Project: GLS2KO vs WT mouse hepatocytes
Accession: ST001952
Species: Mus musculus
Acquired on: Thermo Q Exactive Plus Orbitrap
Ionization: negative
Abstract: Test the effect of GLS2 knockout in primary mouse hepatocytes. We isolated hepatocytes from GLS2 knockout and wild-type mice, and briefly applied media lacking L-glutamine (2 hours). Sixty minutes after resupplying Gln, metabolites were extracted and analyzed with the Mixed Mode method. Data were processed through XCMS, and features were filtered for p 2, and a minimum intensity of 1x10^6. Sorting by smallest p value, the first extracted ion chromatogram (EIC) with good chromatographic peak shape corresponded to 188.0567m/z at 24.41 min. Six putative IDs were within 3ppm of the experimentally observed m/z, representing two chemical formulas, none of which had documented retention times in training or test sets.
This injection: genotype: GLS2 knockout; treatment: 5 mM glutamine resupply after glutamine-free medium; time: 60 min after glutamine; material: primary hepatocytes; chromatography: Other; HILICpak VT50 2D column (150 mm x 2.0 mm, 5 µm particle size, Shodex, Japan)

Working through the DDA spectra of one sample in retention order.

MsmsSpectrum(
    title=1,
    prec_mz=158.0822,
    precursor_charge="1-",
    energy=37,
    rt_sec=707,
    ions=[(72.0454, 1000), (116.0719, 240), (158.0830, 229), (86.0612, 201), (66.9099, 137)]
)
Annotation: C7H12NO3-; most likely C7H13NO3 as [M-H]-. No structure assigned.
Fragment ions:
m/z 72.0454 C3H6NO- loss of C4H6O2
m/z 86.0612 C4H8NO- loss of C3H4O2
m/z 116.0719 C5H10NO2- loss of C2H2O
m/z 158.0830 C7H12NO3- (precursor)

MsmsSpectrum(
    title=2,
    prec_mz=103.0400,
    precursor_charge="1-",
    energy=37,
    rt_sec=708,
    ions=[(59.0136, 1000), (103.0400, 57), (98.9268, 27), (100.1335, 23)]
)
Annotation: The ion is C4H7O3-.
Fragment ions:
m/z 59.0136 C2H3O2- loss of C2H4O
m/z 103.0400 C4H7O3- (precursor)

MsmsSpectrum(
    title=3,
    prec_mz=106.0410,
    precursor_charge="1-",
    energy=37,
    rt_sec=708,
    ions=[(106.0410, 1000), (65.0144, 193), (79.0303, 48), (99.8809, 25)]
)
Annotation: C5H4N3-; most likely C5H5N3 as [M-H]-. No structure assigned.
Fragment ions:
m/z 65.0144 C3HN2- loss of C2H3N
m/z 79.0303 C4H3N2- loss of HCN
m/z 106.0410 C5H4N3- (precursor)

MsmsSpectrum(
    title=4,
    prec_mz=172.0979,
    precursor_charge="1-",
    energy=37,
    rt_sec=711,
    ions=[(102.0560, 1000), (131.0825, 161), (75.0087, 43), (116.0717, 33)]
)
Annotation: C8H14NO3-; most likely C8H15NO3 as [M-H]-. No structure assigned.
Fragment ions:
m/z 75.0087 C2H3O3- loss of C6H11N
m/z 102.0560 C4H8NO2- loss of C4H6O

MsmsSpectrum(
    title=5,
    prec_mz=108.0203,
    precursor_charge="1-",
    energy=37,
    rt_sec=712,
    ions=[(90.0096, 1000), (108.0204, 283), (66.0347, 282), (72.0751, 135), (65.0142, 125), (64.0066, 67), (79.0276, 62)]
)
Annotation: C4H2N3O-; most likely C4H3N3O as [M-H]-. No structure assigned.
Fragment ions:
m/z 65.0142 C3HN2- loss of HNCO
m/z 90.0096 C4N3- loss of H2O
m/z 108.0204 C4H2N3O- (precursor)
Ranked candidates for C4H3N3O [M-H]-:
2-[amino(hydroxy)methylidene]propanedinitrile, N#CC(C#N)=C(N)O (20%)
N#CCC(C#N)=NO (in silico) (11%)
2-[(hydroxyamino)methylidene]propanedinitrile, N#CC(C#N)=CNO (7%)
none of these (62%)

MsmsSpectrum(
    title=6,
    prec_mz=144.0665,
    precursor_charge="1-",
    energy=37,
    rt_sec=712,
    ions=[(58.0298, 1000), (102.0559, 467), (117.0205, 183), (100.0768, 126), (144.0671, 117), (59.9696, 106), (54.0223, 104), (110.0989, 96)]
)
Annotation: C6H10NO3-; most likely C6H11NO3 as [M-H]-. No structure assigned. Likely class: Carboxylic acids and derivatives.
Fragment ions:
m/z 58.0298 C2H4NO- loss of C4H6O2
m/z 100.0768 C5H10NO- loss of CO2
m/z 102.0559 C4H8NO2- loss of C2H2O
m/z 144.0671 C6H10NO3- (precursor)
Ranked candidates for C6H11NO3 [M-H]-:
4-acetamidobutanoate, CC(=O)NCCCC(=O)O (30%)
3-acetamidobutanoic acid, CC(=O)NC(C)CC(=O)O (12%)
2-acetamidobutanoic acid, CCC(NC(C)=O)C(=O)O (6%)
none of these (52%)

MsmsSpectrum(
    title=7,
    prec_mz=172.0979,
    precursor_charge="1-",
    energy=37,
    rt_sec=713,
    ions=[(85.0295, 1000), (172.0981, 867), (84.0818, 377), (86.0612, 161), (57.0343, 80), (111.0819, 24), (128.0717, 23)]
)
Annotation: C8H14NO3-; most likely C8H15NO3 as [M-H]-. No structure assigned.
Fragment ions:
m/z 57.0343 C3H5O- loss of C5H9NO2
m/z 84.0818 C5H10N- loss of C3H4O3
m/z 85.0295 C4H5O2- loss of C4H9NO
m/z 86.0612 C4H8NO- loss of C4H6O2
m/z 172.0981 C8H14NO3- (precursor)
Ranked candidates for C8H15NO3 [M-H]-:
CC(C)(C(=O)O)N1CCOCC1 (33%)
none of these (67%)

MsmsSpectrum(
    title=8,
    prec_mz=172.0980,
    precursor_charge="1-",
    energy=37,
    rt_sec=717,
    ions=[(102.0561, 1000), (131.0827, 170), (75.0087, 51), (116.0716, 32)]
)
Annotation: C8H14NO3-; most likely C8H15NO3 as [M-H]-. No structure assigned.
Fragment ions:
m/z 75.0087 C2H3O3- loss of C6H11N
m/z 102.0561 C4H8NO2- loss of C4H6O

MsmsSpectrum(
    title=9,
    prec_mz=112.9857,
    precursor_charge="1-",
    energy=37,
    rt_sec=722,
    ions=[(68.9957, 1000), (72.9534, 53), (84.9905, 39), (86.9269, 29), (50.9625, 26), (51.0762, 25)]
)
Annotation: The ion is C2F3O2-. Likely class: Carboxylic acids and derivatives. May be an in-source fragment.
Fragment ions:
m/z 68.9957 CF3- loss of CO2

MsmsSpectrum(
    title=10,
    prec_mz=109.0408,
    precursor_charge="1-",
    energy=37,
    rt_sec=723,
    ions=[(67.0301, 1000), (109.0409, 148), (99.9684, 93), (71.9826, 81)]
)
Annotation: C5H5N2O-; most likely C5H6N2O as [M-H]-. No structure assigned.
Fragment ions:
m/z 67.0301 C3H3N2- loss of C2H2O
m/z 109.0409 C5H5N2O- (precursor)
Ranked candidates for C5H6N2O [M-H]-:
1-Acetylimidazole, CC(=O)n1ccnc1 (34%)
none of these (66%)

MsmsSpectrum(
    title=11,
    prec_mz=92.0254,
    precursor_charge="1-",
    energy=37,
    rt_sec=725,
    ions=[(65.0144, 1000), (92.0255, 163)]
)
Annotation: C4H2N3-; most likely C4H3N3 as [M-H]-. No structure assigned.
Fragment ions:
m/z 65.0144 C3HN2- loss of HCN
m/z 92.0255 C4H2N3- (precursor)
Ranked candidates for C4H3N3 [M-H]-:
2-(aminomethylidene)propanedinitrile, N#CC(C#N)=CN (16%)
none of these (84%)

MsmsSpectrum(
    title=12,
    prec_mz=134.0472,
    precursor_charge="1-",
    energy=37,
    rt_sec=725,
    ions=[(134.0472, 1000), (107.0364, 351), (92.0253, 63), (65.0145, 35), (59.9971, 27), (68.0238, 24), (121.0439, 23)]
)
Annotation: The ion is C5H4N5-.
Fragment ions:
m/z 65.0145 C3HN2- loss of C2H3N3
m/z 92.0253 C4H2N3- loss of CH2N2
m/z 107.0364 C4H3N4- loss of HCN
m/z 134.0472 C5H4N5- (precursor)
